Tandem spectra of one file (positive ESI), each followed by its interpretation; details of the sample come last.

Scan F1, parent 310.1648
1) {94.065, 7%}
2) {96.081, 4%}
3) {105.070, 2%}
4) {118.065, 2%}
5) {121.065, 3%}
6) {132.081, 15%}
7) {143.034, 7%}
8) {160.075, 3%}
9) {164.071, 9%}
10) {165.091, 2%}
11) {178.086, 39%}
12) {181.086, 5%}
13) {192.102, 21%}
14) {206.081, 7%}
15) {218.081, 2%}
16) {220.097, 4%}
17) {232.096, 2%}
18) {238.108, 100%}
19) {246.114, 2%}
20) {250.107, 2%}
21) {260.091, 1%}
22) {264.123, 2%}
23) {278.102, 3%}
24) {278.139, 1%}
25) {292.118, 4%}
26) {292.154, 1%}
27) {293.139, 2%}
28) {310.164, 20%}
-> Best ion formula, uncertain: C16H24NO5+. (p = 0.67). Eluted at 268 s.
Annotated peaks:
- m/z 94.065 C6H8N+
- m/z 96.081 C6H10N+
- m/z 132.081 C9H10N+
- m/z 143.034 C6H7O4+
- m/z 164.071 C9H10NO2+
- m/z 178.086 C10H12NO2+
- m/z 181.086 C10H13O3+
- m/z 192.102 C11H14NO2+
- m/z 206.081 C11H12NO3+
- m/z 220.097 C12H14NO3+
- m/z 238.108 C12H16NO4+
- m/z 310.164 precursor

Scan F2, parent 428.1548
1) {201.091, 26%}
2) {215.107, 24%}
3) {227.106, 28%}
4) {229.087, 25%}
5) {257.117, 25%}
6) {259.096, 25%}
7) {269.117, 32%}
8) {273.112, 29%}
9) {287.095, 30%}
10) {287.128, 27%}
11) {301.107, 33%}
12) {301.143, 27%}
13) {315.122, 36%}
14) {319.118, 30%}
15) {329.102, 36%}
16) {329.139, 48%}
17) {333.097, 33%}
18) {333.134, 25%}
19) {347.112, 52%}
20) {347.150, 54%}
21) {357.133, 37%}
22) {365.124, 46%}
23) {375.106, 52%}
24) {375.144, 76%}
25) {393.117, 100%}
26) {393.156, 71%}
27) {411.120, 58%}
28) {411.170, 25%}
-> Ion C19H26NO10+, likely [M+NH4]+ of C19H22O10; structure open. (p = 0.96). Eluted at 248 s.
Annotated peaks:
- m/z 201.091 C13H13O2+
- m/z 215.107 C14H15O2+
- m/z 227.106 C15H15O2+
- m/z 229.087 C14H13O3+
- m/z 257.117 C16H17O3+
- m/z 259.096 C15H15O4+
- m/z 269.117 C17H17O3+
- m/z 273.112 C16H17O4+
- m/z 287.128 C17H19O4+
- m/z 301.107 C17H17O5+
- m/z 301.143 C18H21O4+
- m/z 315.122 C18H19O5+
- m/z 319.118 C17H19O6+
- m/z 329.102 C18H17O6+
- m/z 333.097 C17H17O7+
- m/z 333.134 C18H21O6+
- m/z 347.112 C18H19O7+
- m/z 365.124 C18H21O8+
- m/z 393.117 C19H21O9+

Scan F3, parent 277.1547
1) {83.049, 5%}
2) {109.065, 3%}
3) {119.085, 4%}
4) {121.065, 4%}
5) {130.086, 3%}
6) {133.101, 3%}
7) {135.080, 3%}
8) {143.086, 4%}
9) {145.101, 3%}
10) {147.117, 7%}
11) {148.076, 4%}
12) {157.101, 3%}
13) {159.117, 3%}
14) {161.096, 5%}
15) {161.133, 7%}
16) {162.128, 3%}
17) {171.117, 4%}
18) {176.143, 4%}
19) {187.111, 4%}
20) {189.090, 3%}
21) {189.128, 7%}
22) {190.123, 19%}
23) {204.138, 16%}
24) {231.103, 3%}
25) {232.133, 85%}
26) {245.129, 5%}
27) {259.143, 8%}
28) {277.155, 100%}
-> Ion formula C15H21N2O3+; adduct and structure open. (p = 0.98). Eluted at 262 s.
Annotated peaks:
- m/z 83.049 C5H7O+
- m/z 119.085 C9H11+
- m/z 121.065 C8H9O+
- m/z 143.086 C11H11+
- m/z 147.117 C11H15+
- m/z 148.076 C9H10NO+
- m/z 157.101 C12H13+
- m/z 161.096 C11H13O+
- m/z 161.133 C12H17+
- m/z 171.117 C13H15+
- m/z 176.143 C12H18N+
- m/z 187.111 C13H15O+
- m/z 189.128 C13H17O+
- m/z 190.123 C12H16NO+
- m/z 204.138 C13H18NO+
- m/z 231.103 C14H15O3+
- m/z 232.133 C14H18NO2+
- m/z 245.129 C14H17N2O2+
- m/z 259.143 C15H19N2O2+
- m/z 277.155 precursor

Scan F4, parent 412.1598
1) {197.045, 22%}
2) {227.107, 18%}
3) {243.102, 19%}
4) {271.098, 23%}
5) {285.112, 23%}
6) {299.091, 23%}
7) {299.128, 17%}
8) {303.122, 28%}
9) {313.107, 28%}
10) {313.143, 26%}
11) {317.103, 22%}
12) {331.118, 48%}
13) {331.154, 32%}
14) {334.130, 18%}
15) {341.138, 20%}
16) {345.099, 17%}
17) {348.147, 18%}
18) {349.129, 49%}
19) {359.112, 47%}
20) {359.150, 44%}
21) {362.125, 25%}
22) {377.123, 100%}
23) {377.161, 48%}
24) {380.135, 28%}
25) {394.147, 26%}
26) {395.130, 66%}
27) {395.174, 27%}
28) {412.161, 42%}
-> Ion formula C19H26NO9+; adduct and structure open. (p = 0.99). Eluted at 248 s.
Annotated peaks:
- m/z 197.045 C9H9O5+
- m/z 227.107 C15H15O2+
- m/z 243.102 C15H15O3+
- m/z 285.112 C17H17O4+
- m/z 299.091 C17H15O5+
- m/z 299.128 C18H19O4+
- m/z 303.122 C17H19O5+
- m/z 313.107 C18H17O5+
- m/z 317.103 C17H17O6+
- m/z 331.118 C18H19O6+
- m/z 349.129 C18H21O7+
- m/z 359.112 C19H19O7+
- m/z 377.123 C19H21O8+
- m/z 380.135 C18H22NO8+
- m/z 412.161 precursor

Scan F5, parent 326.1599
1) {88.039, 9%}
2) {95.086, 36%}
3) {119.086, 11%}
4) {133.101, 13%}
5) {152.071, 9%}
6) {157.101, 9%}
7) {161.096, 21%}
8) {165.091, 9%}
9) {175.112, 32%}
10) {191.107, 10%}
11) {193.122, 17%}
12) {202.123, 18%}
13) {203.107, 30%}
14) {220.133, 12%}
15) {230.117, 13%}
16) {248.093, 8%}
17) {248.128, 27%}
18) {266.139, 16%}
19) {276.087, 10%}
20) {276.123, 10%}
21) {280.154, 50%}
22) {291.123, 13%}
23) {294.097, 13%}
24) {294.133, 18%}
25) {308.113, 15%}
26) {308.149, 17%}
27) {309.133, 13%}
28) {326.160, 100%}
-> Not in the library, but it fragments like 3-Pyrrolidineacetic acid, 2-carboxy-4-[(1Z,3E,5R)-5-carboxy-1-methyl-1,3-hexadien-1-yl]-, (2S,3S,4S)- (CC(=CC=CC(C)C(=O)O)C1CNC(C(=O)O)C1CC(=O)O) offset by +14.0157 = +CH2. So [M+H]+ of C16H23NO6. The link is tentative. Eluted at 263 s.
Annotated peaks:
- m/z 88.039 C3H6NO2+
- m/z 95.086 C7H11+
- m/z 119.086 C9H11+
- m/z 133.101 C10H13+
- m/z 152.071 C8H10NO2+
- m/z 157.101 C12H13+
- m/z 161.096 C11H13O+
- m/z 165.091 C10H13O2+
- m/z 175.112 C12H15O+
- m/z 191.107 C12H15O2+
- m/z 193.122 C12H17O2+
- m/z 202.123 C13H16NO+
- m/z 203.107 C13H15O2+
- m/z 220.133 C13H18NO2+
- m/z 230.117 C14H16NO2+
- m/z 248.128 C14H18NO3+
- m/z 266.139 C14H20NO4+
- m/z 276.123 C15H18NO4+
- m/z 280.154 C15H22NO4+
- m/z 294.133 C15H20NO5+
- m/z 308.149 C16H22NO5+
- m/z 326.160 precursor

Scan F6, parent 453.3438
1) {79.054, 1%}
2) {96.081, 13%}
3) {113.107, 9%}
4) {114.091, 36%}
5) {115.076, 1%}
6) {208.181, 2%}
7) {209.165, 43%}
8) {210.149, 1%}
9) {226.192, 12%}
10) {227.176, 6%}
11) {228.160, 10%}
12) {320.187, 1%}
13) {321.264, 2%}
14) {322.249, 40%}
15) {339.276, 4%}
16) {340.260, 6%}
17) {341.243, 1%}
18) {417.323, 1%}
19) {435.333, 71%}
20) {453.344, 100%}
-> Ion formula C24H45N4O4+; adduct and structure open. Likely class: Lactams. (p = 0.99). Eluted at 264 s.
Annotated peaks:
- m/z 96.081 C6H10N+
- m/z 113.107 C6H13N2+
- m/z 114.091 C6H12NO+
- m/z 209.165 C12H21N2O+
- m/z 226.192 C12H24N3O+
- m/z 227.176 C12H23N2O2+
- m/z 228.160 C12H22NO3+
- m/z 322.249 C18H32N3O2+
- m/z 339.276 C18H35N4O2+
- m/z 340.260 C18H34N3O3+
- m/z 435.333 C24H43N4O3+
- m/z 453.344 precursor

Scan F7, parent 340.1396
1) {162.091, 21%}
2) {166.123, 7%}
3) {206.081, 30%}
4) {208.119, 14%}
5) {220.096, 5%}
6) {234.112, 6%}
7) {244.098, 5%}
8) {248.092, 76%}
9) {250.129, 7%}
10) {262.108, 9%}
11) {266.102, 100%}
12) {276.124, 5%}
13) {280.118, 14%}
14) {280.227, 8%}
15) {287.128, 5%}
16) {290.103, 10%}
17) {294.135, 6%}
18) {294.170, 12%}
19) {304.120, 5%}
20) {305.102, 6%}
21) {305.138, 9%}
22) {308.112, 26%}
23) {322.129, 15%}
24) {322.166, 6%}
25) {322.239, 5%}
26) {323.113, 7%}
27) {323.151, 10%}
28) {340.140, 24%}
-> Ion formula C16H22NO7+; adduct and structure open. (p = 1.00). Eluted at 256 s.
Annotated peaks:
- m/z 162.091 C10H12NO+
- m/z 166.123 C10H16NO+
- m/z 206.081 C11H12NO3+
- m/z 208.119 C8H18NO5+
- m/z 220.096 C12H14NO3+
- m/z 234.112 C13H16NO3+
- m/z 248.092 C13H14NO4+
- m/z 262.108 C14H16NO4+
- m/z 266.102 C13H16NO5+
- m/z 280.118 C14H18NO5+
- m/z 290.103 C15H16NO5+
- m/z 294.135 C15H20NO5+
- m/z 305.102 C16H17O6+
- m/z 322.129 C16H20NO6+
- m/z 323.113 C16H19O7+
- m/z 340.140 precursor

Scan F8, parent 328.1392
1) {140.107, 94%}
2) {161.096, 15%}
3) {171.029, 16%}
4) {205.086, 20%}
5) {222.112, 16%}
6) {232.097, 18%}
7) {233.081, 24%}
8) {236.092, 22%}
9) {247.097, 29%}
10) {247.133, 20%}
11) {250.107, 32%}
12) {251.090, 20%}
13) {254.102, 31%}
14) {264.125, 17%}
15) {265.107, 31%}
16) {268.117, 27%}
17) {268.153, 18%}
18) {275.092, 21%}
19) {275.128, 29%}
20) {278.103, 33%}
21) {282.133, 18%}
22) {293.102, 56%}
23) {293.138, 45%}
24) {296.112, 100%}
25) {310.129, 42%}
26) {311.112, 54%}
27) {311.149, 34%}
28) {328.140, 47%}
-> Ion formula C15H22NO7+; adduct and structure open. (p = 1.00). Eluted at 254 s.
Annotated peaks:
- m/z 140.107 C8H14NO+
- m/z 161.096 C11H13O+
- m/z 171.029 C7H7O5+
- m/z 205.086 C12H13O3+
- m/z 222.112 C12H16NO3+
- m/z 232.097 C13H14NO3+
- m/z 233.081 C13H13O4+
- m/z 236.092 C12H14NO4+
- m/z 247.097 C14H15O4+
- m/z 250.107 C13H16NO4+
- m/z 254.102 C12H16NO5+
- m/z 265.107 C14H17O5+
- m/z 268.117 C13H18NO5+
- m/z 275.092 C15H15O5+
- m/z 278.103 C14H16NO5+
- m/z 282.133 C14H20NO5+
- m/z 293.102 C15H17O6+
- m/z 296.112 C14H18NO6+
- m/z 310.129 C15H20NO6+
- m/z 311.112 C15H19O7+
- m/z 328.140 precursor

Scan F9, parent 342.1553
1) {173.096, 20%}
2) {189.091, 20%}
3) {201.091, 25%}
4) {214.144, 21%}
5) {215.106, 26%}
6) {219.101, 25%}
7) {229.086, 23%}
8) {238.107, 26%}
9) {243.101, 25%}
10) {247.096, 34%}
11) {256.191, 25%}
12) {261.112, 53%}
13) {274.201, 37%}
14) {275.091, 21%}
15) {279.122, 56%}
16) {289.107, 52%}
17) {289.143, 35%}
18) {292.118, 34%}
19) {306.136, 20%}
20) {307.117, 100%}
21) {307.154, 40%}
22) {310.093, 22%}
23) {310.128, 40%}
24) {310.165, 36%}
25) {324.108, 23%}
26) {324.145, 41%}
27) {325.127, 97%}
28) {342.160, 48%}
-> Ion formula C16H24NO7+; adduct and structure open. (p = 1.00). Eluted at 250 s.
Annotated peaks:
- m/z 173.096 C12H13O+
- m/z 189.091 C12H13O2+
- m/z 201.091 C13H13O2+
- m/z 214.144 C11H20NO3+
- m/z 215.106 C14H15O2+
- m/z 219.101 C13H15O3+
- m/z 229.086 C14H13O3+
- m/z 238.107 C12H16NO4+
- m/z 243.101 C15H15O3+
- m/z 247.096 C14H15O4+
- m/z 261.112 C15H17O4+
- m/z 275.091 C15H15O5+
- m/z 279.122 C15H19O5+
- m/z 289.107 C16H17O5+
- m/z 292.118 C15H18NO5+
- m/z 307.117 C16H19O6+
- m/z 310.128 C15H20NO6+
- m/z 324.145 C16H22NO6+
- m/z 325.127 C16H21O7+

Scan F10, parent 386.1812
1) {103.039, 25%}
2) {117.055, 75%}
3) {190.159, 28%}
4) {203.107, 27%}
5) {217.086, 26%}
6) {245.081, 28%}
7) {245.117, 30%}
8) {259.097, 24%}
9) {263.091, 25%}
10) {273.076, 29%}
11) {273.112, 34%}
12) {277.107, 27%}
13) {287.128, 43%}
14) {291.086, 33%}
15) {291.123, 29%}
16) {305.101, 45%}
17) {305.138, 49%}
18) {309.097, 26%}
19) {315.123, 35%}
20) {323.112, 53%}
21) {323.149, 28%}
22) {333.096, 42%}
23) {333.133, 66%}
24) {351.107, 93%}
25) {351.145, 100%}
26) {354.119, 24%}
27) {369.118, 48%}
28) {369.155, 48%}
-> Ion formula C18H28NO8+; adduct and structure open. (p = 1.00). Eluted at 252 s.
Annotated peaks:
- m/z 103.039 C4H7O3+
- m/z 117.055 C5H9O3+
- m/z 190.159 C13H20N+
- m/z 203.107 C13H15O2+
- m/z 245.117 C15H17O3+
- m/z 259.097 C15H15O4+
- m/z 273.076 C15H13O5+
- m/z 273.112 C16H17O4+
- m/z 277.107 C15H17O5+
- m/z 287.128 C17H19O4+
- m/z 291.086 C15H15O6+
- m/z 291.123 C16H19O5+
- m/z 305.101 C16H17O6+
- m/z 305.138 C17H21O5+
- m/z 309.097 C15H17O7+
- m/z 315.123 C18H19O5+
- m/z 323.112 C16H19O7+
- m/z 323.149 C17H23O6+
- m/z 333.133 C18H21O6+
- m/z 351.145 C18H23O7+
- m/z 369.155 C18H25O8+

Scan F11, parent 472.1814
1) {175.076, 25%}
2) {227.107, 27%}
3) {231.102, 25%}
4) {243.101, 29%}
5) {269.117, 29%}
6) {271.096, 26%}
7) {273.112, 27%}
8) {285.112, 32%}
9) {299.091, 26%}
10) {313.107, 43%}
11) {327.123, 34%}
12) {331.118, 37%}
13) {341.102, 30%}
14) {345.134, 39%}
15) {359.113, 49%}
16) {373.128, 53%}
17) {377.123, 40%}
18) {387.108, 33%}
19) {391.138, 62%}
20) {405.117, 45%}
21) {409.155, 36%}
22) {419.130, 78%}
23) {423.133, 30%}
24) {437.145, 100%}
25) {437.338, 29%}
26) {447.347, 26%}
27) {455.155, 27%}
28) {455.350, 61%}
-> Ion formula C21H30NO11+; adduct and structure open. (p = 0.99). Eluted at 263 s.
Annotated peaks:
- m/z 175.076 C11H11O2+
- m/z 227.107 C15H15O2+
- m/z 231.102 C14H15O3+
- m/z 243.101 C15H15O3+
- m/z 273.112 C16H17O4+
- m/z 313.107 C18H17O5+
- m/z 327.123 C19H19O5+
- m/z 331.118 C18H19O6+
- m/z 341.102 C19H17O6+
- m/z 345.134 C19H21O6+
- m/z 359.113 C19H19O7+
- m/z 373.128 C20H21O7+
- m/z 377.123 C19H21O8+
- m/z 387.108 C20H19O8+
- m/z 391.138 C20H23O8+
- m/z 405.117 C20H21O9+
- m/z 437.145 C21H25O10+
- m/z 455.155 C21H27O11+

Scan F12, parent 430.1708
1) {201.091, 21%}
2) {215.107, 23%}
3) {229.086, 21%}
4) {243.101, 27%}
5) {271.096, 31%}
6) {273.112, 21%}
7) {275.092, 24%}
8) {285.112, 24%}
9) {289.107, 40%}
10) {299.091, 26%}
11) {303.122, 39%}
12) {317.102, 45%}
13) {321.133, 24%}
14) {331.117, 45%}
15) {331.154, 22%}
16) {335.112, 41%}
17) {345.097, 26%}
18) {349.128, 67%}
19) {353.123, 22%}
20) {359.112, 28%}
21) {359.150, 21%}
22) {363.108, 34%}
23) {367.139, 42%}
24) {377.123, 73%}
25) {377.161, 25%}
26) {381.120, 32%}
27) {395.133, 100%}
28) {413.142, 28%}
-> Ion C19H28NO10+, likely [M+NH4]+ of C19H24O10; structure open. (p = 0.97). Eluted at 248 s.
Annotated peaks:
- m/z 201.091 C13H13O2+
- m/z 215.107 C14H15O2+
- m/z 229.086 C14H13O3+
- m/z 271.096 C16H15O4+
- m/z 273.112 C16H17O4+
- m/z 285.112 C17H17O4+
- m/z 289.107 C16H17O5+
- m/z 299.091 C17H15O5+
- m/z 303.122 C17H19O5+
- m/z 317.102 C17H17O6+
- m/z 321.133 C17H21O6+
- m/z 331.117 C18H19O6+
- m/z 335.112 C17H19O7+
- m/z 345.097 C18H17O7+
- m/z 349.128 C18H21O7+
- m/z 353.123 C17H21O8+
- m/z 359.112 C19H19O7+
- m/z 363.108 C18H19O8+
- m/z 367.139 C18H23O8+
- m/z 377.123 C19H21O8+
- m/z 395.133 C19H23O9+

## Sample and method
Source given for the study: environmental samples
Acquired on: Q Exactive
Preparation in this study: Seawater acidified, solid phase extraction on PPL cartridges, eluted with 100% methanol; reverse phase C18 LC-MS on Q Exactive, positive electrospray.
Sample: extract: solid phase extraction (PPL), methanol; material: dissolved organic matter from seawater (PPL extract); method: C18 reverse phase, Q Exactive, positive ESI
Project: Lab ETNP 2017 and 2018
Accession: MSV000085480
